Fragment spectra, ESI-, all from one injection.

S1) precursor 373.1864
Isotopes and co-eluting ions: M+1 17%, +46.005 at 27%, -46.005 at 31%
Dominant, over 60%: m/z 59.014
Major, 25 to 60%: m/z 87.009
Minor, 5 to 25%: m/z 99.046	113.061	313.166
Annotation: The ion is C18H29O8-. (p = 0.98). Elutes at 738 s. Collision energy 30.
Fragment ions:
- 59.014 C2H3O2-
- 87.009 C3H3O3-
- 99.046 C5H7O2-
- 113.061 C6H9O2-
- 313.166 C16H25O6- (C2H4O2 lost)

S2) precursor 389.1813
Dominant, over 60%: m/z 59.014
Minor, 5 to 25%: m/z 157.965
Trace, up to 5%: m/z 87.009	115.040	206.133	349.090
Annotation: The ion is C18H29O9-. (p = 0.93). Elutes at 738 s. Collision energy 30.
Fragment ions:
- 59.014 C2H3O2-
- 87.009 C3H3O3-
- 115.040 C5H7O3-

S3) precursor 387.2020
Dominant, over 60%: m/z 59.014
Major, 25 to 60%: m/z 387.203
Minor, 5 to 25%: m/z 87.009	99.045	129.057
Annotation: The ion is C19H31O8-. (p = 0.99). Elutes at 738 s. Collision energy 30.
Fragment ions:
- 59.014 C2H3O2-
- 87.009 C3H3O3-
- 99.045 C5H7O2-
- 387.203 C19H31O8- precursor

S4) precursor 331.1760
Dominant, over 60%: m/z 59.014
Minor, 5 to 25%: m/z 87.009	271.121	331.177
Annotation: The ion is C16H27O7-. (p = 0.98). Elutes at 738 s. Collision energy 30.
Fragment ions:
- 59.014 C2H3O2-
- 87.009 C3H3O3-
- 331.177 C16H27O7- precursor

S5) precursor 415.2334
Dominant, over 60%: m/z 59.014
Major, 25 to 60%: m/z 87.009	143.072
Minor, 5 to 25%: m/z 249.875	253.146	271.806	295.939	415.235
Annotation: The ion is C21H35O8-. (p = 0.98). Elutes at 738 s. Collision energy 30.
Fragment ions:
- 59.014 C2H3O2-
- 87.009 C3H3O3-
- 143.072 C7H11O3-
- 415.235 C21H35O8- precursor

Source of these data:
Organism: Caenorhabditis elegans
MS platform: Thermo Orbitrap ID-X Tribrid
Medium: NGM plates with OP50, 51 mM NaCl
Genotype: osm-8(dr170) mutant
Method: negative mode lipidomics, C18
Material: whole worms (day 1 adults)
Time: day 1 adult
Run details: sample source: C.Elegans tissue
Data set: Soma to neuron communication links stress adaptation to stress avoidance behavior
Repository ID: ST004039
